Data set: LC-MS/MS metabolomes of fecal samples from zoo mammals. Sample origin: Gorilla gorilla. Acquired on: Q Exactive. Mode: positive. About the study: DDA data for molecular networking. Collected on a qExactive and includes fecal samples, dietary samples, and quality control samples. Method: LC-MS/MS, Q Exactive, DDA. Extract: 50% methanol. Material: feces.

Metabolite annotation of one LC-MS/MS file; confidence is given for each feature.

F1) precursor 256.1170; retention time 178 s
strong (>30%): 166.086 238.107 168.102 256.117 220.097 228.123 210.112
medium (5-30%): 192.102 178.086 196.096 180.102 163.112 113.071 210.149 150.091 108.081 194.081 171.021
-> Likely formula C12H17NO5 ([M+H]+, ion C12H18NO5+). (p = 0.82).
Peak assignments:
- 108.081 C7H10N+
- 150.091 C9H12NO+
- 163.112 C11H15O+
- 166.086 C9H12NO2+
- 168.102 C9H14NO2+
- 178.086 C10H12NO2+
- 180.102 C10H14NO2+
- 192.102 C11H14NO2+
- 194.081 C10H12NO3+
- 196.096 C10H14NO3+
- 210.112 C11H16NO3+
- 220.097 C12H14NO3+
- 228.123 C11H18NO4+
- 238.107 C12H16NO4+
- 256.117 C12H18NO5+ (precursor)

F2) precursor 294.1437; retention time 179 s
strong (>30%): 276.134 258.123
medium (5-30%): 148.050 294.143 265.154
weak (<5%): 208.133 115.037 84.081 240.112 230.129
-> Likely formula C14H19N3O4 ([M+H]+, ion C14H20N3O4+). (p = 0.97).
Peak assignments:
- 148.050 C7H6N3O+
- 208.133 C12H18NO2+
- 258.123 C14H16N3O2+
- 276.134 C14H18N3O3+
- 294.143 C14H20N3O4+ (precursor)

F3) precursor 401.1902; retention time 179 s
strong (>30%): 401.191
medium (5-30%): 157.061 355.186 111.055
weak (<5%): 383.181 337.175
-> Best ion formula, uncertain: C18H29N2O8+. (p = 0.73).
Peak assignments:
- 111.055 C5H7N2O+
- 157.061 C6H9N2O3+
- 337.175 C17H25N2O5+
- 355.186 C17H27N2O6+
- 383.181 C18H27N2O7+
- 401.191 C18H29N2O8+ (precursor)

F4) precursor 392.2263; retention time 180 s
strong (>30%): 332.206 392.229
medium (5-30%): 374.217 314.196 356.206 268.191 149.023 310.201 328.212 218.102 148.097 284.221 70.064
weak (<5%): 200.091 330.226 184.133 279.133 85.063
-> Likely formula C18H33NO8 ([M+H]+, ion C18H34NO8+). (p = 0.94).
Peak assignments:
- 148.097 C6H14NO3+
- 149.023 C8H5O3+
- 200.091 C9H14NO4+
- 218.102 C9H16NO5+
- 268.191 C15H26NO3+
- 284.221 C16H30NO3+
- 310.201 C17H28NO4+
- 314.196 C16H28NO5+
- 328.212 C17H30NO5+
- 332.206 C16H30NO6+
- 356.206 C18H30NO6+
- 374.217 C18H32NO7+
- 392.229 C18H34NO8+ (precursor)

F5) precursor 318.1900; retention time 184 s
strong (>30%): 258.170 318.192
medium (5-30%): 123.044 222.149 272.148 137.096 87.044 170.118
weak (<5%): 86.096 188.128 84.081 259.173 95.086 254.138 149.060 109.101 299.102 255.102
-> Likely formula C15H27NO6 ([M+H]+, ion C15H28NO6+). Likely class: Carboxylic acids and derivatives. (p = 0.82).
Peak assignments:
- 87.044 C4H7O2+
- 123.044 C7H7O2+
- 137.096 C9H13O+
- 170.118 C9H16NO2+
- 222.149 C13H20NO2+
- 258.170 C13H24NO4+
- 272.148 C13H22NO5+
- 318.192 C15H28NO6+ (precursor)

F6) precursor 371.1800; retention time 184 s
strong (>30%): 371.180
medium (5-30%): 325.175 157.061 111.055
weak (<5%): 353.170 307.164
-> Formula C17H26N2O7 ([M+H]+), rings plus double bonds: 6. No structure assigned.
Peak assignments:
- 111.055 C5H7N2O+
- 157.061 C6H9N2O3+
- 307.164 C16H23N2O4+
- 325.175 C16H25N2O5+
- 353.170 C17H25N2O6+
- 371.180 C17H27N2O7+ (precursor)

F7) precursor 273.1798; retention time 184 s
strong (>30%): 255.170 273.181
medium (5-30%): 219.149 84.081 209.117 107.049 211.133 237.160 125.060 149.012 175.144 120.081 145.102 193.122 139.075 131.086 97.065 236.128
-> Best ion formula, uncertain: C13H25N2O4+. (p = 0.77).
Peak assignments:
- 84.081 C5H10N+
- 97.065 C6H9O+
- 107.049 C7H7O+
- 120.081 C8H10N+
- 125.060 C7H9O2+
- 131.086 C10H11+
- 139.075 C8H11O2+
- 145.102 C11H13+
- 175.144 C8H19N2O2+
- 193.122 C12H17O2+
- 209.117 C12H17O3+
- 211.133 C12H19O3+
- 219.149 C13H19N2O+
- 237.160 C13H21N2O2+
- 255.170 C13H23N2O3+
- 273.181 C13H25N2O4+ (precursor)

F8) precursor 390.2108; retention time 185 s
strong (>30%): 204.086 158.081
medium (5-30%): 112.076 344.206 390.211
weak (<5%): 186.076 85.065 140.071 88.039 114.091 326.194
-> Composition C18H32NO8+; not identified further. Likely class: Carboxylic acids and derivatives. (p = 0.99).
Peak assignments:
- 85.065 C5H9O+
- 112.076 C6H10NO+
- 158.081 C7H12NO3+
- 186.076 C8H12NO4+
- 204.086 C8H14NO5+
- 344.206 C17H30NO6+
- 390.211 C18H32NO8+ (precursor)

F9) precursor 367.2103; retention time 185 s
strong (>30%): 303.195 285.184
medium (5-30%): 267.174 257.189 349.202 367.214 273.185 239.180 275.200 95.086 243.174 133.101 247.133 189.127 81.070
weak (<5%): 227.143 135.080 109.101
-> Composition C20H31O6+; not identified further. (p = 1.00).
Peak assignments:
- 81.070 C6H9+
- 95.086 C7H11+
- 109.101 C8H13+
- 133.101 C10H13+
- 135.080 C9H11O+
- 189.127 C13H17O+
- 239.180 C18H23+
- 243.174 C17H23O+
- 247.133 C15H19O3+
- 257.189 C18H25O+
- 267.174 C19H23O+
- 273.185 C18H25O2+
- 275.200 C18H27O2+
- 285.184 C19H25O2+
- 303.195 C19H27O3+
- 349.202 C20H29O5+
- 367.214 C20H31O6+ (precursor)

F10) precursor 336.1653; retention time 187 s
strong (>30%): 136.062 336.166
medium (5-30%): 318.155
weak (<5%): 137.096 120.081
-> Best ion formula, uncertain: C15H22N5O4+. (p = 0.73).
Peak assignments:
- 136.062 C5H6N5+
- 318.155 C15H20N5O3+
- 336.166 C15H22N5O4+ (precursor)

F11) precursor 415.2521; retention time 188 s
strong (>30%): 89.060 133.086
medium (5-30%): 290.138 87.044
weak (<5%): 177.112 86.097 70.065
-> [M+H]+ of C18H38O10: Nonaethylene glycol, OCCOCCOCCOCCOCCOCCOCCOCCOCCO. Likely class: Organooxygen compounds. (p = 0.91).
Peak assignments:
- 87.044 C4H7O2+
- 89.060 C4H9O2+
- 133.086 C6H13O3+
Candidates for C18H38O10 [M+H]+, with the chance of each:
- Nonaethylene glycol, OCCOCCOCCOCCOCCOCCOCCOCCOCCO, p=0.91
- not listed, p=0.09

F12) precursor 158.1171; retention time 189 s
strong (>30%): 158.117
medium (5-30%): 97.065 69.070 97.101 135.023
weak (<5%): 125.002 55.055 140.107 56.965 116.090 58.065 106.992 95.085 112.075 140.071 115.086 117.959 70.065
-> Composition C8H16NO2+; not identified further. (p = 1.00).
Peak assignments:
- 55.055 C4H7+
- 58.065 C3H8N+
- 69.070 C5H9+
- 70.065 C4H8N+
- 95.085 C7H11+
- 97.065 C6H9O+
- 97.101 C7H13+
- 112.075 C6H10NO+
- 140.107 C8H14NO+
- 158.117 C8H16NO2+ (precursor)

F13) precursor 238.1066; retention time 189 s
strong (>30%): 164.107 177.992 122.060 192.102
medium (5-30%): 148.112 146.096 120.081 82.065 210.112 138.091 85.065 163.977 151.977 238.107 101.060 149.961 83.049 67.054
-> Composition C12H16NO4+; not identified further. (p = 0.99).
Peak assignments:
- 67.054 C5H7+
- 82.065 C5H8N+
- 83.049 C5H7O+
- 85.065 C5H9O+
- 101.060 C5H9O2+
- 120.081 C8H10N+
- 122.060 C7H8NO+
- 138.091 C8H12NO+
- 146.096 C10H12N+
- 148.112 C10H14N+
- 164.107 C10H14NO+
- 192.102 C11H14NO2+
- 210.112 C11H16NO3+
- 238.107 C12H16NO4+ (precursor)
Candidates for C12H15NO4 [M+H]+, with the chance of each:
- Cc1ccc(C=O)n1CCCCC(=O)C(=O)O (in silico), p=0.09
- CC1OC(=O)C(n2c(C=O)ccc2CO)C1C, p=0.03
- not listed, p=0.88

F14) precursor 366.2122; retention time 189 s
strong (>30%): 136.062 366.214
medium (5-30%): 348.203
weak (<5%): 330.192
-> Best ion formula, uncertain: C17H28N5O4+. (p = 0.72).
Peak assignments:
- 136.062 C5H6N5+
- 348.203 C17H26N5O3+
- 366.214 C17H28N5O4+ (precursor)

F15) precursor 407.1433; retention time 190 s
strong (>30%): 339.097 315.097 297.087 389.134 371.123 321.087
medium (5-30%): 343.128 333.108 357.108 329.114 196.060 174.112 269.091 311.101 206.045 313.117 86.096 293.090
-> Likely formula C19H22N2O8 ([M+H]+, ion C19H23N2O8+). (p = 0.93).
Peak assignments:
- 86.096 C5H12N+
- 174.112 C8H16NO3+
- 196.060 C9H10NO4+
- 206.045 C10H8NO4+
- 269.091 C15H13N2O3+
- 297.087 C16H13N2O4+
- 313.117 C17H17N2O4+
- 315.097 C16H15N2O5+
- 321.087 C18H13N2O4+
- 329.114 C17H17N2O5+
- 333.108 C16H17N2O6+
- 339.097 C18H15N2O5+
- 343.128 C18H19N2O5+
- 357.108 C18H17N2O6+
- 371.123 C19H19N2O6+
- 389.134 C19H21N2O7+

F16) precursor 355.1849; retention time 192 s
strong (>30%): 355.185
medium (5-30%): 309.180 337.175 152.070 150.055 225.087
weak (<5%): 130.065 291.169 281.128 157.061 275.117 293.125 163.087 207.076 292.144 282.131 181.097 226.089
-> Likely formula C17H26N2O6 ([M+H]+, ion C17H27N2O6+). Likely class: Carboxylic acids and derivatives. (p = 0.87).
Peak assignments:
- 130.065 C9H8N+
- 150.055 C8H8NO2+
- 152.070 C8H10NO2+
- 157.061 C6H9N2O3+
- 163.087 C9H11N2O+
- 181.097 C9H13N2O2+
- 207.076 C10H11N2O3+
- 225.087 C10H13N2O4+
- 291.169 C16H23N2O3+
- 293.125 C15H19NO5+•
- 309.180 C16H25N2O4+
- 337.175 C17H25N2O5+
- 355.185 C17H27N2O6+ (precursor)

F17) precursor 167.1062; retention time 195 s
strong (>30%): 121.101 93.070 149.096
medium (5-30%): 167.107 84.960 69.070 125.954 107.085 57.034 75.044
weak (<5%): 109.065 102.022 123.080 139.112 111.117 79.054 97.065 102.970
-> Composition C10H15O2+; not identified further. (p = 0.99).
Peak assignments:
- 57.034 C3H5O+
- 69.070 C5H9+
- 75.044 C3H7O2+
- 93.070 C7H9+
- 107.085 C8H11+
- 109.065 C7H9O+
- 121.101 C9H13+
- 149.096 C10H13O+
- 167.107 C10H15O2+ (precursor)
Candidates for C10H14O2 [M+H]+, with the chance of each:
- 3,6-dimethyl-3a,4,7,7a-tetrahydro-3H-1-benzofuran-2-one, CC1=CCC2C(C1)OC(=O)C2C, p=0.20
- Nepetalactone, CC1=COC(=O)C2C(C)CCC12, p=0.04
- CC1=CCC2C(C)C(=O)OCC12, p=0.03
- not listed, p=0.73

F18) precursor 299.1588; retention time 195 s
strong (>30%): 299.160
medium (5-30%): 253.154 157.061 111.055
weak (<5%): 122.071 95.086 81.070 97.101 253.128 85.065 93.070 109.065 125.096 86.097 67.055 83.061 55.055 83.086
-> Best ion formula, uncertain: C14H23N2O5+. (p = 0.73).
Peak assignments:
- 95.086 C7H11+
- 111.055 C5H7N2O+
- 157.061 C6H9N2O3+
- 253.154 C13H21N2O3+
- 299.160 C14H23N2O5+ (precursor)

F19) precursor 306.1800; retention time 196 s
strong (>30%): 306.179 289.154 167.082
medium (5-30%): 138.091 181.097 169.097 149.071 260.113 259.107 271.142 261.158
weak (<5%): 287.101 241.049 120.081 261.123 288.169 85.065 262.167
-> Best ion formula, uncertain: C16H24N3O3+. (p = 0.86).
Peak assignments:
- 120.081 C8H10N+
- 138.091 C8H12NO+
- 149.071 C8H9N2O+
- 167.082 C8H11N2O2+
- 169.097 C8H13N2O2+
- 181.097 C9H13N2O2+
- 261.123 C14H17N2O3+
- 289.154 C16H21N2O3+
- 306.179 C16H24N3O3+ (precursor)

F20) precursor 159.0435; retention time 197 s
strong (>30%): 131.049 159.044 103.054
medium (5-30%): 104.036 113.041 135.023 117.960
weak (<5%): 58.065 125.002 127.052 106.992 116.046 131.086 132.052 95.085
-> Composition C10H7O2+; not identified further. (p = 0.96).
Peak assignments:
- 103.054 C8H7+
- 131.049 C9H7O+
- 159.044 C10H7O2+ (precursor)
Candidates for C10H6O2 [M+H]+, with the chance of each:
- 1,4-Naphthoquinone, O=C1C=CC(=O)c2ccccc21, p=0.30
- 1,2-Naphthoquinone, O=C1C=Cc2ccccc2C1=O, p=0.13
- 3-methylideneindene-1,2-dione, C=C1C(=O)C(=O)c2ccccc21, p=0.04
- not listed, p=0.53

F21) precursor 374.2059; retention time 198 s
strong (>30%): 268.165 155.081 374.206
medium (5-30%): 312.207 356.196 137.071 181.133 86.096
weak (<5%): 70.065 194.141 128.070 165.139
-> Best ion formula, uncertain: C20H28N3O4+. This ion alone may not settle the call. (p = 0.86).
Peak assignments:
- 86.096 C5H12N+
- 137.071 C7H9N2O+
- 155.081 C7H11N2O2+
- 181.133 C10H17N2O+
- 268.165 C13H22N3O3+
- 312.207 C19H26N3O+
- 356.196 C20H26N3O3+
- 374.206 C20H28N3O4+ (precursor)

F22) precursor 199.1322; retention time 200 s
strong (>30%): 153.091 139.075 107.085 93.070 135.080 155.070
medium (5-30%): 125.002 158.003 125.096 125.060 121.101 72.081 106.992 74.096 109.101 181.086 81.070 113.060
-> Composition C11H19O3+; not identified further. (p = 0.98).
Peak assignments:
- 81.070 C6H9+
- 93.070 C7H9+
- 107.085 C8H11+
- 109.101 C8H13+
- 113.060 C6H9O2+
- 121.101 C9H13+
- 125.060 C7H9O2+
- 125.096 C8H13O+
- 135.080 C9H11O+
- 139.075 C8H11O2+
- 153.091 C9H13O2+
- 155.070 C8H11O3+

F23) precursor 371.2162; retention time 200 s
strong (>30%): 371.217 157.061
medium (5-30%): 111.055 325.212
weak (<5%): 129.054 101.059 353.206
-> Composition C18H31N2O6+; not identified further. (p = 0.98).
Peak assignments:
- 111.055 C5H7N2O+
- 129.054 C6H9O3+
- 157.061 C6H9N2O3+
- 325.212 C17H29N2O4+
- 371.217 C18H31N2O6+ (precursor)

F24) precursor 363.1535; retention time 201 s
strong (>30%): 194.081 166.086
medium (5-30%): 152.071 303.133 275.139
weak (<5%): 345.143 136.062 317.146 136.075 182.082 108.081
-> Best ion formula, uncertain: C18H23N2O6+. (p = 0.50).
Peak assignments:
- 152.071 C8H10NO2+
- 166.086 C9H12NO2+
- 194.081 C10H12NO3+
- 275.139 C15H19N2O3+
- 303.133 C16H19N2O4+
- 345.143 C18H21N2O5+

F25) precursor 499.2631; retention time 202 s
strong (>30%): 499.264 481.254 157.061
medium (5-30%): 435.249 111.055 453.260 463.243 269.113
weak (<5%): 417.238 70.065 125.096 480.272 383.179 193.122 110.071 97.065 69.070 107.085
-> Level 4: C24H39N2O9+.
Peak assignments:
- 70.065 C4H8N+
- 111.055 C5H7N2O+
- 157.061 C6H9N2O3+
- 269.113 C12H17N2O5+
- 417.238 C23H33N2O5+
- 435.249 C23H35N2O6+
- 453.260 C23H37N2O7+
- 463.243 C24H35N2O7+
- 481.254 C24H37N2O8+
- 499.264 C24H39N2O9+ (precursor)

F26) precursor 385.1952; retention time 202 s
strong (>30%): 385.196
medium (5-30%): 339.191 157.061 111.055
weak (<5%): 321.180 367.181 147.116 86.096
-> Composition C18H29N2O7+; not identified further. (p = 0.95).
Peak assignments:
- 111.055 C5H7N2O+
- 147.116 C11H15+
- 157.061 C6H9N2O3+
- 321.180 C17H25N2O4+
- 339.191 C17H27N2O5+
- 385.196 C18H29N2O7+ (precursor)

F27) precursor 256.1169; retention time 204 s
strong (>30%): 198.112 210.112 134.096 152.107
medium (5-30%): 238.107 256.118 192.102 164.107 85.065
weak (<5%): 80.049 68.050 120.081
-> Likely formula C12H17NO5 ([M+H]+, ion C12H18NO5+). (p = 0.98).
Peak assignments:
- 85.065 C5H9O+
- 134.096 C9H12N+
- 152.107 C9H14NO+
- 164.107 C10H14NO+
- 192.102 C11H14NO2+
- 198.112 C10H16NO3+
- 210.112 C11H16NO3+
- 238.107 C12H16NO4+
- 256.118 C12H18NO5+ (precursor)

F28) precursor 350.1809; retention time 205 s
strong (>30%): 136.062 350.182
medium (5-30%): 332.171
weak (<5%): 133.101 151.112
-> Likely formula C16H23N5O4 ([M+H]+, ion C16H24N5O4+). (p = 0.86).
Peak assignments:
- 133.101 C10H13+
- 136.062 C5H6N5+
- 332.171 C16H22N5O3+
- 350.182 C16H24N5O4+ (precursor)

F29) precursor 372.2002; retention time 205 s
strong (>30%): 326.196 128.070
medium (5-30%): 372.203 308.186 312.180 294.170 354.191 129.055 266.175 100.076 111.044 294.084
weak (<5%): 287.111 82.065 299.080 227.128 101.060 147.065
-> Composition C18H30NO7+; not identified further. Likely class: Carboxylic acids and derivatives. (p = 0.98).
Peak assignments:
- 82.065 C5H8N+
- 100.076 C5H10NO+
- 101.060 C5H9O2+
- 111.044 C6H7O2+
- 128.070 C6H10NO2+
- 129.055 C6H9O3+
- 147.065 C6H11O4+
- 227.128 C12H19O4+
- 266.175 C15H24NO3+
- 294.170 C16H24NO4+
- 308.186 C17H26NO4+
- 312.180 C16H26NO5+
- 326.196 C17H28NO5+
- 354.191 C18H28NO6+
- 372.203 C18H30NO7+ (precursor)
